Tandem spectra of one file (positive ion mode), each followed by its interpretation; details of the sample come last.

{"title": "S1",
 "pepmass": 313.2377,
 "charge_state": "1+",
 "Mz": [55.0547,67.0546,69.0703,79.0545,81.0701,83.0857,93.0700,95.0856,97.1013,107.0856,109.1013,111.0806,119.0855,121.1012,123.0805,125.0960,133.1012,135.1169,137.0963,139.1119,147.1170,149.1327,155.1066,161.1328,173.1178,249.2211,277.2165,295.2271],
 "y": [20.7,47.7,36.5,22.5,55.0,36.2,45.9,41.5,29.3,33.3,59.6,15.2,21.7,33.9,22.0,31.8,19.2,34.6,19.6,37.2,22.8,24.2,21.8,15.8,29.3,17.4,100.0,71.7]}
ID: Peaks explained: 295.2271 C18H31O3+, 277.2165 C18H29O2+. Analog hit: FA 18:2;O3 | [M+H-H2O]+ | delta +2.0157 | +H2. Ion formula C18H33O4+. Probably two more hydrogens (a reduced form); the site is not known. The scaffold is a hypothesis. RT 9.7 min.

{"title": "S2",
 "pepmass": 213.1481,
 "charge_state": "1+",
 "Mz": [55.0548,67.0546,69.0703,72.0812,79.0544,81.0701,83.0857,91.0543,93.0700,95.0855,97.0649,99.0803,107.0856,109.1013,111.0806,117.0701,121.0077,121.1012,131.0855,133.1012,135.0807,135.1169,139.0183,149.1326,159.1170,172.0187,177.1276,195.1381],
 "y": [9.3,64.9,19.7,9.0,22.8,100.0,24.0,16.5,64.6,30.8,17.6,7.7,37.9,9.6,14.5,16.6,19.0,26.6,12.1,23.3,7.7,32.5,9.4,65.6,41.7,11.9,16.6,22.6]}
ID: Peaks explained: 159.1170 C12H15+, 149.1326 C11H17+, 107.0856 C8H11+, 93.0700 C7H9+, 81.0701 C6H9+, 67.0546 C5H7+. The ion is C12H21O3+. (p = 1.00). RT 9.7 min.

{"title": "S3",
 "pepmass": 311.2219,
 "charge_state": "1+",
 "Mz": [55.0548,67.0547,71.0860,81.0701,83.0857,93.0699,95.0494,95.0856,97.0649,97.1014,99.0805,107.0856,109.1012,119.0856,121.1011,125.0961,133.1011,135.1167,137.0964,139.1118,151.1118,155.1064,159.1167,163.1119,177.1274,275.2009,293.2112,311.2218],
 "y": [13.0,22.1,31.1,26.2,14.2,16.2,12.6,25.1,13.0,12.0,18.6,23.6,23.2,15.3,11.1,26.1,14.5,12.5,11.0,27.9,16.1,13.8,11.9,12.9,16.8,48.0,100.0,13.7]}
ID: The ion is C18H31O4+. (p = 1.00). RT 9.8 min.

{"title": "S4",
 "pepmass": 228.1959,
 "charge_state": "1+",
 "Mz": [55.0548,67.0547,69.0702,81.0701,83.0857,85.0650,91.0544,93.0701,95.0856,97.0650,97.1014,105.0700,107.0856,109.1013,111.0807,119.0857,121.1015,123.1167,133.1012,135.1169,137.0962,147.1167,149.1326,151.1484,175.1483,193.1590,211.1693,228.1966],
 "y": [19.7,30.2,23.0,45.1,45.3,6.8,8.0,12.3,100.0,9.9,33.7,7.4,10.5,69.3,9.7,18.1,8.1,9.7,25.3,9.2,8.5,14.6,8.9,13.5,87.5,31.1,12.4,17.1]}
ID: Peaks explained: 175.1483 C13H19+, 109.1013 C8H13+, 95.0856 C7H11+, 83.0857 C6H11+. The ion is C13H26NO2+. Class: Fatty Acyls. (p = 1.00). RT 9.8 min.

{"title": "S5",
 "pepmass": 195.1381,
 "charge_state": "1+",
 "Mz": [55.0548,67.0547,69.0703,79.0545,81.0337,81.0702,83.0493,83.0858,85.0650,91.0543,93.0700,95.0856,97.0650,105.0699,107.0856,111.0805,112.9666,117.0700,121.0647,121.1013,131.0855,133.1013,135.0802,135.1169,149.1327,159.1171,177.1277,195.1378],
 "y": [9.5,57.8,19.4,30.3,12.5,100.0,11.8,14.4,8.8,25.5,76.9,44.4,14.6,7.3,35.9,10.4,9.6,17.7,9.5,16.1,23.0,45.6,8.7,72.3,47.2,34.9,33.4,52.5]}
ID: Main product ions: 135.1169 C10H15+, 93.0700 C7H9+, 81.0702 C6H9+, 67.0547 C5H7+. The ion is C12H19O2+. (p = 1.00). RT 9.8 min.

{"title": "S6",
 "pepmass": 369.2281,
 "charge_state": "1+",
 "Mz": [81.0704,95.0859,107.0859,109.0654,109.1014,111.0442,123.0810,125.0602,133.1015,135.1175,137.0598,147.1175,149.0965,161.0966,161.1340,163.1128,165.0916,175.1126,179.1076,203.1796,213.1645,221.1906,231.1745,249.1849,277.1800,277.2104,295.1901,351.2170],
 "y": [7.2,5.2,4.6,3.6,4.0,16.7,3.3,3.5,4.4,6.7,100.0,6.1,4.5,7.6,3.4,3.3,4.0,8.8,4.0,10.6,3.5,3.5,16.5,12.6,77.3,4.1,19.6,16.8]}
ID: Main product ions: 351.2170 C20H31O5+, 295.1901 C17H27O4+, 277.1800 C17H25O3+, 231.1745 C16H23O+, 137.0598 C8H9O2+, 111.0442 C6H7O2+. The ion is C20H33O6+. (p = 0.92). RT 9.8 min.

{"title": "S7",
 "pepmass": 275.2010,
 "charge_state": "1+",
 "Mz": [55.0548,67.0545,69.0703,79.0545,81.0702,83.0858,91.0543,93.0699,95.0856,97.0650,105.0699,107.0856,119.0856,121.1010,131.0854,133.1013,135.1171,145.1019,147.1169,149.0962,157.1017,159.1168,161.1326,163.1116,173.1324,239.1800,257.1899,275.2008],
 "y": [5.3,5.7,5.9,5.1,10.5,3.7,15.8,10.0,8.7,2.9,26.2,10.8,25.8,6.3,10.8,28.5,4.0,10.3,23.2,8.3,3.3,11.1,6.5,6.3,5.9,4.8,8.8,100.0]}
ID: Main product ions: 133.1013 C10H13+, 119.0856 C9H11+, 105.0699 C8H9+. The ion is C18H27O2+. Class: Fatty Acyls. (p = 1.00). RT 9.8 min.

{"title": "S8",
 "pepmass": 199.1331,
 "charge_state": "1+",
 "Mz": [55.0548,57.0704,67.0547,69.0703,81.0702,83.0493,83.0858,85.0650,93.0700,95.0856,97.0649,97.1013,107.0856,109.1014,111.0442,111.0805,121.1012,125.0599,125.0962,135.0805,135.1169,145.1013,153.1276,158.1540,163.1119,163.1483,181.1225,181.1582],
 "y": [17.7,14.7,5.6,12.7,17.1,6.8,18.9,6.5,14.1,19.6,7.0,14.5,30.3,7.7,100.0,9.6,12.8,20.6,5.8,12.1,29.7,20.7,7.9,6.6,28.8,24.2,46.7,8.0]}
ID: Fragment formulas: 181.1225 C11H17O2+, 111.0442 C6H7O2+, 107.0856 C8H11+. The ion is C11H19O3+. (p = 1.00). RT 9.8 min.

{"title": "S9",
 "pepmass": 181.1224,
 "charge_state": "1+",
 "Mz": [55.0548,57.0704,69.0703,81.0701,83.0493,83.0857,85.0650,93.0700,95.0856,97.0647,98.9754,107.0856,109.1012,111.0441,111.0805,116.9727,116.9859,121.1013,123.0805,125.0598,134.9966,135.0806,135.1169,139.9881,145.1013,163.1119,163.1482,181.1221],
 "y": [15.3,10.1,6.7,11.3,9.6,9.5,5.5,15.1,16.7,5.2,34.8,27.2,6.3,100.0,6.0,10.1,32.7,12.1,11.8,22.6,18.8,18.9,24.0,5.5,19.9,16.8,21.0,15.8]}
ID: Fragments: 135.1169 C10H15+, 111.0441 C6H7O2+, 107.0856 C8H11+. The ion is C11H17O2+. (p = 1.00) Possibly an in-source product of S8. RT 9.8 min.

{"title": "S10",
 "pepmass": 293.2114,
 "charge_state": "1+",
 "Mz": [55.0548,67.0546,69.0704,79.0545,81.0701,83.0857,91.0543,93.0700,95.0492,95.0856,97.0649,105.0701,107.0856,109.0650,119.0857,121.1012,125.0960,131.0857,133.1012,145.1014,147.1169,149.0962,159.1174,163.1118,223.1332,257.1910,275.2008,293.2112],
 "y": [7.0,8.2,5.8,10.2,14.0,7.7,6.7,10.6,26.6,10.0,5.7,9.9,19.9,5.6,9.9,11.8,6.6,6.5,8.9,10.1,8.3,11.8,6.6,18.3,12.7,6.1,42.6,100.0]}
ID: Main product ions: 275.2008 C18H27O2+, 163.1118 C11H15O+, 107.0856 C8H11+, 95.0492 C6H7O+. The ion is C18H29O3+. (p = 1.00). RT 9.8 min.

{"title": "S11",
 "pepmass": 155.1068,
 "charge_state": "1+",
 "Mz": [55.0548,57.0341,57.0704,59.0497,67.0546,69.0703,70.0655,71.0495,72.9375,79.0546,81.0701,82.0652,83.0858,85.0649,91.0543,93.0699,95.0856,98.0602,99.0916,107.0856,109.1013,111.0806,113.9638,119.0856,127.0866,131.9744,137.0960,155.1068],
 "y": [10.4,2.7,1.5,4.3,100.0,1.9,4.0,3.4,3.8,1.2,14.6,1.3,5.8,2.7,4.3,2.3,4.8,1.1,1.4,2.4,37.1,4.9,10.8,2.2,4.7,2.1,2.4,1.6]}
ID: Fragment formulas: 109.1013 C8H13+, 81.0701 C6H9+, 67.0546 C5H7+, 55.0548 C4H7+. The ion is C9H15O2+. (p = 1.00). RT 9.8 min.

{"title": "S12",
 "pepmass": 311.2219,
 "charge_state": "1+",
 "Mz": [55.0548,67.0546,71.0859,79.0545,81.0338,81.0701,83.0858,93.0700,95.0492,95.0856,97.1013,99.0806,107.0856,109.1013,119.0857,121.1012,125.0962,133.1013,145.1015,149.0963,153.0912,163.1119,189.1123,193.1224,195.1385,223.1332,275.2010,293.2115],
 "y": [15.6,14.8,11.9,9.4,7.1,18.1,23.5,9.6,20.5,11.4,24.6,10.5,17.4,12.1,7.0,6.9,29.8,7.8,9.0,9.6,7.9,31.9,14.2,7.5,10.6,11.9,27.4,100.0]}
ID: Fragments: 293.2115 C18H29O3+, 275.2010 C18H27O2+, 163.1119 C11H15O+, 125.0962 C8H13O+, 97.1013 C7H13+, 83.0858 C6H11+. The ion is C18H31O4+. (p = 1.00). RT 9.9 min.

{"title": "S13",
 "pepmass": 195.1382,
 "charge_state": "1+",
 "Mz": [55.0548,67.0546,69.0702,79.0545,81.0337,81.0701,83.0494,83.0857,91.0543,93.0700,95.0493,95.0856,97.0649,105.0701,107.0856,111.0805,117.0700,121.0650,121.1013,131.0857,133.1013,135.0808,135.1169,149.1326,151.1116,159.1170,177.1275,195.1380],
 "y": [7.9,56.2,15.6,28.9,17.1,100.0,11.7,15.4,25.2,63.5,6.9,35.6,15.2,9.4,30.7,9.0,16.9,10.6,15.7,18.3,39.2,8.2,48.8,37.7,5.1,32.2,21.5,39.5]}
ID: Peaks explained: 149.1326 C11H17+, 135.1169 C10H15+, 133.1013 C10H13+, 93.0700 C7H9+, 81.0701 C6H9+, 67.0546 C5H7+. The ion is C12H19O2+. (p = 1.00). RT 9.9 min.

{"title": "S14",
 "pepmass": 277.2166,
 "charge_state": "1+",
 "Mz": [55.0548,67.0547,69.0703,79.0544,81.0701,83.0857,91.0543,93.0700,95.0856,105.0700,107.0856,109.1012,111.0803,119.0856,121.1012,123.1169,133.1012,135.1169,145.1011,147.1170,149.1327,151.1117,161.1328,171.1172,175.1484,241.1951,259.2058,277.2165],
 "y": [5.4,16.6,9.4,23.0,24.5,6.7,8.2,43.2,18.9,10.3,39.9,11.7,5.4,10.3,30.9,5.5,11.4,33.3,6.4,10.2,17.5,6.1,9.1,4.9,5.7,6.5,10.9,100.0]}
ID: Fragment formulas: 107.0856 C8H11+, 93.0700 C7H9+. The ion is C18H29O2+. (p = 1.00). RT 9.9 min.

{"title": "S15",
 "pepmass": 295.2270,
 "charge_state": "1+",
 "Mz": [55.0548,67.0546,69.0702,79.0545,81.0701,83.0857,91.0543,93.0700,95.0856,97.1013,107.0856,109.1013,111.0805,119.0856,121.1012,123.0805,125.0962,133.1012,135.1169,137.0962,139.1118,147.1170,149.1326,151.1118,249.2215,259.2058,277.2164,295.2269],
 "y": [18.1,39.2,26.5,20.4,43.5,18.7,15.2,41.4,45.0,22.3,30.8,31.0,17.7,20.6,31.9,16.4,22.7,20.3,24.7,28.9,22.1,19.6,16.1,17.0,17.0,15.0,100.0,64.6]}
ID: Fragment formulas: 277.2164 C18H29O2+, 95.0856 C7H11+, 81.0701 C6H9+. The ion is C18H31O3+. (p = 1.00). RT 9.9 min.

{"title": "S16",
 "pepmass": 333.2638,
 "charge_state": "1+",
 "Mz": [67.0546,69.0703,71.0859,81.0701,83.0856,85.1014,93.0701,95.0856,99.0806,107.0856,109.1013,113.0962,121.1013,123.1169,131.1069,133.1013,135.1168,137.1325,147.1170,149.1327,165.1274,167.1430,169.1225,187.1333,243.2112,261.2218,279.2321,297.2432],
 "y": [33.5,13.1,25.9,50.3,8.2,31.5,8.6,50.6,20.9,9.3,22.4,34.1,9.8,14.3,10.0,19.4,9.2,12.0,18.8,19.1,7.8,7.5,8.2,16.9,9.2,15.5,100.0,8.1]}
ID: Assigned ions: 279.2321 C18H31O2+, 113.0962 C7H13O+, 95.0856 C7H11+, 85.1014 C6H13+, 81.0701 C6H9+, 67.0546 C5H7+. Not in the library, but it fragments like FA 18:1;O2 offset by +18.0106 = +H2O. Ion formula C18H37O5+. Probably water added: a hydrated form, or a less dehydrated ion of the same compound; the site is not known. RT 9.9 min.

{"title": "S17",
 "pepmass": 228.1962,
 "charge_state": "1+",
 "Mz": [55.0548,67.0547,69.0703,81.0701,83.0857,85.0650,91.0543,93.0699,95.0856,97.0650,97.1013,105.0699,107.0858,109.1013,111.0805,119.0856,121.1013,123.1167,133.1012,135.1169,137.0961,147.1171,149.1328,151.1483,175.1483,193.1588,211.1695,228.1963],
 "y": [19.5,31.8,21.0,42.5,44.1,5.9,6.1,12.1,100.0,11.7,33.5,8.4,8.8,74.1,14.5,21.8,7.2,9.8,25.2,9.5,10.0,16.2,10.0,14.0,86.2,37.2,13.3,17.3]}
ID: Main product ions: 193.1588 C13H21O+, 175.1483 C13H19+, 109.1013 C8H13+, 95.0856 C7H11+, 83.0857 C6H11+, 81.0701 C6H9+. The ion is C13H26NO2+. Class: Fatty Acyls. (p = 1.00). RT 9.9 min.

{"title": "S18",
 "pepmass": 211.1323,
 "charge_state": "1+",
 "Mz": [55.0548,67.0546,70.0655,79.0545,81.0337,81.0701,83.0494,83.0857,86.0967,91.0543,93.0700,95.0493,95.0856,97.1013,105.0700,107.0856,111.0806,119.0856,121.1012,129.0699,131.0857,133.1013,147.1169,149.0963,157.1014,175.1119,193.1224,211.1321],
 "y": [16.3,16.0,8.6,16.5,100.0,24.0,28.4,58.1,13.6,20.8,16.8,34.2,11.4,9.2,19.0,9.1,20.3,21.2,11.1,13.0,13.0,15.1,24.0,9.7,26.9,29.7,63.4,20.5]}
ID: Fragment formulas: 193.1224 C12H17O2+, 81.0337 C5H5O+. Formula only (level 4): ion C12H19O3+; adduct uncertain. RT 9.9 min.

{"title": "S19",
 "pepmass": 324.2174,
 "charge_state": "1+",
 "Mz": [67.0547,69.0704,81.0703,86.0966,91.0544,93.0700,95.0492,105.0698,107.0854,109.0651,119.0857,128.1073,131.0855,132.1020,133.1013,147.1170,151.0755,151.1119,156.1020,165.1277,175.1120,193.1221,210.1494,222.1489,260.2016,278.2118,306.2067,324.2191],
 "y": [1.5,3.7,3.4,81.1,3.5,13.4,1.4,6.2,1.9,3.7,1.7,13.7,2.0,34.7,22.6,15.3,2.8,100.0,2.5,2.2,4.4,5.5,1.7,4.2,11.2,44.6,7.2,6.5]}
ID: The precursor loses CH2O2 (formic acid (or H2O + CO)) to 278.2118. Diagnostic: 86.0966 leucine/isoleucine immonium. C18H29NO4, seen as [M+H]+. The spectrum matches JA-L-Ile, C1(CC(=O)NC(C(=O)O)C(C)CC)CCC(=O)C1CC=CCC (MSI level 2). Stereochemistry is not determined. RT 9.9 min.

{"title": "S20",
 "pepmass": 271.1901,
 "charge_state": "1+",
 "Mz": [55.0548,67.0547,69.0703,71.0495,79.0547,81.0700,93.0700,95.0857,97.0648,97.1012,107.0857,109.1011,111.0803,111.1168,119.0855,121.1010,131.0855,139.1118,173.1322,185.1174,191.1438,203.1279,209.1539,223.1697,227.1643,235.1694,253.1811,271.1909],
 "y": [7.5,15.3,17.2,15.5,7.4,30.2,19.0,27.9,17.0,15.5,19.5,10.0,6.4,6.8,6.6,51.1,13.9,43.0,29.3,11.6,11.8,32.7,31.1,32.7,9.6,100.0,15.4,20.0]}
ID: Fragments: 235.1694 C15H23O2+, 139.1118 C9H15O+, 121.1010 C9H13+. Ion C15H27O4+, likely [M+H]+ of C15H26O4; structure open. (p = 0.72). RT 9.9 min.
Structure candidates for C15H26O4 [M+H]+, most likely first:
- Ethylene brassylate, O=C1CCCCCCCCCCCC(=O)OCCO1: 34%
- CC1(CO)C(O)CCC2(C)C1CCCC21OCCO1: 14%
- something else: 52%

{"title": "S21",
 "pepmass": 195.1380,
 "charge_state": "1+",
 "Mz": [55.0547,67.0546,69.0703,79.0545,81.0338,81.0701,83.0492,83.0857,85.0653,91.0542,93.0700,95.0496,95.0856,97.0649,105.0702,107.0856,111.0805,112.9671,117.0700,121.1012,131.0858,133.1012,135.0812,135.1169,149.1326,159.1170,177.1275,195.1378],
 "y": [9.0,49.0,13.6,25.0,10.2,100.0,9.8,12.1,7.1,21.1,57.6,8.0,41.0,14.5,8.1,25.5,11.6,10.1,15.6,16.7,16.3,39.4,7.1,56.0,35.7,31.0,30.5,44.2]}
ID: Peaks explained: 135.1169 C10H15+, 93.0700 C7H9+, 81.0701 C6H9+. The ion is C12H19O2+. (p = 1.00). RT 10.0 min.

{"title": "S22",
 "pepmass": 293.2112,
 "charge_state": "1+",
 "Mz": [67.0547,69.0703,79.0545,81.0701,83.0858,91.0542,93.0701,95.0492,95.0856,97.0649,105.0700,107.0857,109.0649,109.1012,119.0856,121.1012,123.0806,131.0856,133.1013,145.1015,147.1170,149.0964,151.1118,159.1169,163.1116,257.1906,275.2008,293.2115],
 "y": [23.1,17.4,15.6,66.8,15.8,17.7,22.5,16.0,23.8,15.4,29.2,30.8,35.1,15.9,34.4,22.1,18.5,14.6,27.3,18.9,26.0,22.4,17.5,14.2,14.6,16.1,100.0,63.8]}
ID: Peaks explained: 275.2008 C18H27O2+, 81.0701 C6H9+. The ion is C18H29O3+. (p = 1.00). RT 10.0 min.

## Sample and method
Source given for the study: 818|Bacteroides thetaiotaomicron
Acquired on: Q Exactive
Preparation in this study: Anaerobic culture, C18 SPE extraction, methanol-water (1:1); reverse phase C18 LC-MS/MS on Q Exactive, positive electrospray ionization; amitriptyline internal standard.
Time: 72 h
Medium: PSB
Extract: C18 SPE, methanol-water (1:1)
Method: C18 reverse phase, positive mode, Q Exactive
Treatment: Lettuce extract
Project: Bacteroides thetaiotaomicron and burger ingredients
